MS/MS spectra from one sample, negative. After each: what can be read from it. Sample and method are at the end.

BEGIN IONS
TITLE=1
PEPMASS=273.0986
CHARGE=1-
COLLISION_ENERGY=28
213.077 999 C10H13O5- loss of C2H4O2
273.098 957 precursor
59.014 788 C2H3O2-
87.009 453 C3H3O3- loss of C9H14O4
169.087 171 C9H13O3- loss of C3H4O4
113.061 156 C6H9O2- loss of C6H8O5
57.035 138 C3H5O-
99.045 127 C5H7O2- loss of C7H10O5
73.029 110 C3H5O2-
97.067 88 C6H9O- loss of C6H8O6
216.885 85
109.067 85 C7H9O- loss of C5H8O6
83.958 84
216.905 82
END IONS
The ion is C12H17O7-. (p = 0.99). Elutes at 1.2 min.

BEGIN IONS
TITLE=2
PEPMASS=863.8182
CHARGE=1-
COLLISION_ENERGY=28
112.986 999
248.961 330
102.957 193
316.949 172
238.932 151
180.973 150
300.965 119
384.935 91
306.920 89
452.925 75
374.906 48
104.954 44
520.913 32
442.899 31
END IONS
Unassigned. Elutes at 1.3 min.

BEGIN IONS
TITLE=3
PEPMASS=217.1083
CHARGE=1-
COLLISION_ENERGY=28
217.108 999 precursor
73.029 444 C3H5O2- loss of C7H12O3
87.009 301 C3H3O3- loss of C7H14O2
89.025 278 C3H5O3- loss of C7H12O2
57.035 245 C3H5O- loss of C7H12O4
97.066 193 C6H9O- loss of C4H8O4
159.067 160 C7H11O4- loss of C3H6O
71.013 147 C3H3O2- loss of C7H14O3
59.014 127 C2H3O2- loss of C8H14O3
113.061 89 C6H9O2- loss of C4H8O3
115.077 61 C6H11O2- loss of C4H6O3
143.071 47 C7H11O3- loss of C3H6O2
189.113 43 C9H17O4- loss of CO
199.097 42 C10H15O4- loss of H2O
END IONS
The ion is C10H17O5-. (p = 0.99). Elutes at 1.4 min.

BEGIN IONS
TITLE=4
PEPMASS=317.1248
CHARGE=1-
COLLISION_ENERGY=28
271.119 999 C13H19O6- loss of CH2O2
112.986 832
87.009 435 C3H3O3-
99.045 427 C5H7O2-
253.109 278 C13H17O5- loss of CH2O2 + H2O
59.014 275 C2H3O2-
57.035 253 C3H5O-
113.061 135 C6H9O2-
95.051 115 C6H7O-
73.029 115 C3H5O2-
97.066 107 C6H9O-
317.124 95 precursor
257.139 93
143.071 89 C7H11O3- loss of C7H10O5
END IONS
The ion is C14H21O8-. (p = 0.94). Elutes at 1.5 min.

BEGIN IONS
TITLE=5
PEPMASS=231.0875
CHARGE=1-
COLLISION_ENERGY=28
231.087 999 precursor
87.009 379 C3H3O3- loss of C7H12O3
97.030 357 C5H5O2- loss of C5H10O4
185.046 310 C8H9O5- loss of C2H6O
89.024 264 C3H5O3- loss of C7H10O3
59.014 245 C2H3O2- loss of C8H12O4
73.029 244 C3H5O2- loss of C7H10O4
71.013 217 C3H3O2- loss of C7H12O4
113.061 216 C6H9O2- loss of C4H6O4
75.008 175 C2H3O3- loss of C8H12O3
99.045 121 C5H7O2- loss of C5H8O4
57.035 116 C3H5O- loss of C7H10O5
139.077 97 C8H11O2- loss of C2H4O4
164.072 96
END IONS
The ion is C10H15O6-. (p = 1.00). Elutes at 1.5 min.

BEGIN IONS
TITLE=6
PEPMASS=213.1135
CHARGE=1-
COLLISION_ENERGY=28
213.114 999 precursor
139.113 379 C9H15O- loss of C2H2O3
151.113 100 C10H15O- loss of CH2O3
169.124 88 C10H17O2- loss of CO2
168.990 80
123.082 62 C8H11O- loss of C3H6O3
125.098 43 C8H13O- loss of C3H4O3
197.992 28
57.035 20 C3H5O- loss of C8H12O3
85.066 17 C5H9O- loss of C6H8O3
140.117 15
167.108 13
169.087 10
137.097 10
END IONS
The ion is C11H17O4-. (p = 1.00). Elutes at 1.5 min.

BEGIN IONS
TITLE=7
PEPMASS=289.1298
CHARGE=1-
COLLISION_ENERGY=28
289.129 999 precursor
59.014 657 C2H3O2-
87.009 639 C3H3O3-
256.962 574
57.035 541 C3H5O-
113.061 511 C6H9O2- loss of C7H12O5
185.082 501 C9H13O4- loss of C4H8O3
97.066 489 C6H9O- loss of C7H12O6
99.046 377 C5H7O2- loss of C8H14O5
95.051 370 C6H7O- loss of C7H14O6
73.029 266 C3H5O2-
243.124 258 C12H19O5- loss of CH2O2
141.093 241 C8H13O2- loss of C5H8O5
243.087 208 C11H15O6- loss of C2H6O
END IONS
The ion is C13H21O7-. (p = 0.98). Elutes at 1.5 min.

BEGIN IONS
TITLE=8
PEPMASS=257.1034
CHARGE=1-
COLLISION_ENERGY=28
87.009 999 C3H3O3- loss of C9H14O3
137.061 885 C8H9O2- loss of C4H8O4
257.103 801 precursor
239.093 739 C12H15O5- loss of H2O
57.035 732 C3H5O-
155.072 625 C8H11O3- loss of C4H6O3
195.103 529 C11H15O3- loss of CH2O3
59.014 526 C2H3O2- loss of C10H14O4
139.077 447 C8H11O2- loss of C4H6O4
111.046 336 C6H7O2- loss of C6H10O4
97.066 271 C6H9O- loss of C6H8O5
177.092 260 C11H13O2- loss of CH4O4
99.045 238 C5H7O2- loss of C7H10O4
115.040 233 C5H7O3- loss of C7H10O3
END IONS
The ion is C12H17O6-. (p = 1.00). Elutes at 1.5 min.

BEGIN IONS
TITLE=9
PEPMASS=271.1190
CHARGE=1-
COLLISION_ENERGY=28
271.118 999 precursor
59.014 463 C2H3O2-
87.009 366 C3H3O3- loss of C10H16O3
57.035 244 C3H5O-
97.066 201 C6H9O- loss of C7H10O5
253.108 194 C13H17O5- loss of H2O
151.077 171 C9H11O2- loss of C4H8O4
111.046 163 C6H7O2- loss of C7H12O4
99.045 153 C5H7O2- loss of C8H12O4
183.103 117 C10H15O3- loss of C3H4O3
73.029 114 C3H5O2- loss of C10H14O4
113.061 109 C6H9O2- loss of C7H10O4
227.130 103 C12H19O4- loss of CO2
71.013 102 C3H3O2-
END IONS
The ion is C13H19O6-. (p = 0.98). Elutes at 1.6 min.

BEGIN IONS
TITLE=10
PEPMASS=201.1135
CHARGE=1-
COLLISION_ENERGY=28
201.113 999 precursor
87.009 180 C3H3O3- loss of C7H14O
139.113 68 C9H15O- loss of CH2O3
113.061 45 C6H9O2- loss of C4H8O2
59.014 35 C2H3O2- loss of C8H14O2
137.098 30 C9H13O- loss of CH2O2 + H2O
155.108 27 C9H15O2- loss of CH2O2
157.124 26 C9H17O2- loss of CO2
183.103 23 C10H15O3- loss of H2O
111.082 18 C7H11O- loss of C3H6O3
57.035 14 C3H5O- loss of C7H12O3
157.088 14 C8H13O3- loss of C2H4O
99.045 12 C5H7O2- loss of C5H10O2
139.077 11 C8H11O2- loss of C2H6O2
END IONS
The ion is C10H17O4-. (p = 1.00). Elutes at 1.6 min.

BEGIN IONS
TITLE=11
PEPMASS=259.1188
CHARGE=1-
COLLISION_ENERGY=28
259.119 999 precursor
87.009 594 C3H3O3- loss of C9H16O3
59.014 501 C2H3O2-
57.035 201 C3H5O-
212.944 193
73.029 160 C3H5O2- loss of C9H14O4
99.046 141 C5H7O2- loss of C7H12O4
146.939 135
143.072 131 C7H11O3- loss of C5H8O3
113.061 111 C6H9O2- loss of C6H10O4
97.066 104 C6H9O- loss of C6H10O5
102.949 101
111.082 82 C7H11O- loss of C5H8O5
95.051 68 C6H7O- loss of C6H12O5
END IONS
The ion is C12H19O6-. (p = 0.99). Elutes at 1.7 min.

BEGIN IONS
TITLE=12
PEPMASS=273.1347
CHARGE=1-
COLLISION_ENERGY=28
273.134 999 precursor
59.014 640 C2H3O2-
213.077 609 C10H13O5- loss of C3H8O
87.009 359 C3H3O3- loss of C10H18O3
57.035 311 C3H5O-
169.087 190 C9H13O3- loss of C4H8O3
158.979 149
113.061 142 C6H9O2- loss of C7H12O4
99.045 139 C5H7O2- loss of C8H14O4
73.029 128 C3H5O2-
97.066 114 C6H9O- loss of C7H12O5
125.061 76 C7H9O2- loss of C6H12O4
213.150 74
130.984 63
END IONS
The ion is C13H21O6-. (p = 1.00). Elutes at 1.7 min.

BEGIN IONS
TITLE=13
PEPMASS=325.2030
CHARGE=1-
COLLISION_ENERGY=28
325.204 999 precursor
281.212 537 C17H29O3- loss of CO2
307.193 198 C18H27O4- loss of H2O
209.118 83 C12H17O3- loss of C6H12O2
281.178 79
59.014 65 C2H3O2-
73.029 61 C3H5O2-
237.187 60 C15H25O2- loss of C3H4O3
87.009 58 C3H3O3-
279.234 48
289.183 46 C18H25O3- loss of 2 H2O
57.035 45 C3H5O-
97.067 43 C6H9O-
99.046 32 C5H7O2-
END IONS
Likely formula C18H30O5 ([M-H]-, ion C18H29O5-). (p = 0.88). Elutes at 1.8 min.

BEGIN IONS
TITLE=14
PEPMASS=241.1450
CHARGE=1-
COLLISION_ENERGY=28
197.155 999 C12H21O2- loss of CO2
241.145 239 precursor
169.160 95 C11H21O- loss of C2O3
87.009 84 C3H3O3- loss of C10H18O
153.093 45 C9H13O2- loss of C4H8O2
101.061 43 C5H9O2- loss of C8H12O2
198.158 30
197.120 30
59.014 24
179.145 23
57.035 20
END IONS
Likely formula C13H22O4 ([M-H]-, ion C13H21O4-). (p = 0.98). Elutes at 1.9 min.

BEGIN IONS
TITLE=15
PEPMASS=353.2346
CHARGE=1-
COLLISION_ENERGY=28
353.234 999 precursor
59.014 124 C2H3O2-
265.216 89
57.035 88 C3H5O-
213.772 82
335.222 81 C20H31O4- loss of H2O
193.123 66
309.244 66 C19H33O3- loss of CO2
116.929 52
309.206 52
83.050 51 C5H7O-
223.134 50 C13H19O3- loss of C7H14O2
300.974 47
101.061 44 C5H9O2-
END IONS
The ion is C20H33O5-. (p = 0.96). Elutes at 2.0 min.

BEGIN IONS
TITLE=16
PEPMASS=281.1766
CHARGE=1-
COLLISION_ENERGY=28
281.176 999 precursor
237.186 658 C15H25O2- loss of CO2
219.175 42 C15H23O- loss of CH2O3
263.166 28 C16H23O3- loss of H2O
57.035 19
238.189 17
101.061 16
59.014 15
237.148 14
END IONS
The ion is C16H25O4-. (p = 1.00). Elutes at 2.0 min.

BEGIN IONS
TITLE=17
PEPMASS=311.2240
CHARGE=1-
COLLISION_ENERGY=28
311.224 999 precursor
223.171 183 C14H23O2- loss of C4H8O2
293.213 101 C18H29O3- loss of H2O
59.014 82 C2H3O2-
87.045 53 C4H7O2-
205.160 47 C14H21O- loss of C4H10O3
99.009 42 C4H3O3-
249.150 35 C15H21O3- loss of C3H10O
267.197 34 C16H27O3- loss of C2H4O
211.135 30 C12H19O3- loss of C6H12O
127.004 28 C5H3O4- loss of C13H28
57.035 27 C3H5O-
235.171 23 C15H23O2- loss of C3H8O2
275.201 22
END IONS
The ion is C18H31O4-. (p = 0.99). Elutes at 2.0 min.

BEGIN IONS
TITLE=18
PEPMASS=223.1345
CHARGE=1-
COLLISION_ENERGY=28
223.134 999 precursor
179.144 175 C12H19O- loss of CO2
195.139 126 C12H19O2- loss of CO
166.064 102 C9H10O3-•
181.124 39 C11H17O2- loss of C2H2O
213.915 30
179.108 24 C11H15O2- loss of C2H4O
177.904 16
59.014 13 C2H3O2- loss of C11H16O
205.123 12 C13H17O2- loss of H2O
153.092 11 C9H13O2- loss of C4H6O
137.098 11 C9H13O- loss of C4H6O2
129.020 8
END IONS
The ion is C13H19O3-. (p = 1.00). Elutes at 2.1 min.

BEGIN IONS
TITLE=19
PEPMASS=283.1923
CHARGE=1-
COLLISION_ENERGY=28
283.192 999 precursor
239.202 254 C15H27O2- loss of CO2
265.181 128 C16H25O3- loss of H2O
221.191 46 C15H25O- loss of CH2O3
57.035 35 C3H5O-
83.050 34 C5H7O-
219.845 31
182.907 24
97.066 19 C6H9O- loss of C10H18O3
266.184 17
99.045 16 C5H7O2- loss of C11H20O2
87.009 15 C3H3O3- loss of C13H24O
59.014 15 C2H3O2-
81.034 14 C5H5O-
END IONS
The ion is C16H27O4-. (p = 1.00). Elutes at 2.2 min.

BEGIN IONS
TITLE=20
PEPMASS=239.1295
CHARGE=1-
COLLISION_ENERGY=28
195.139 999 C12H19O2- loss of CO2
154.064 274 C8H10O3-•
167.144 90 C11H19O- loss of C2O3
239.129 89 precursor
101.061 57 C5H9O2- loss of C8H10O2
182.059 39
196.143 37
112.986 21
END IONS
The ion is C13H19O4-. (p = 0.99). Elutes at 2.3 min.

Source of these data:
Organism: Mus musculus
Mass spectrometer: Thermo Q Exactive HF hybrid Orbitrap
Sample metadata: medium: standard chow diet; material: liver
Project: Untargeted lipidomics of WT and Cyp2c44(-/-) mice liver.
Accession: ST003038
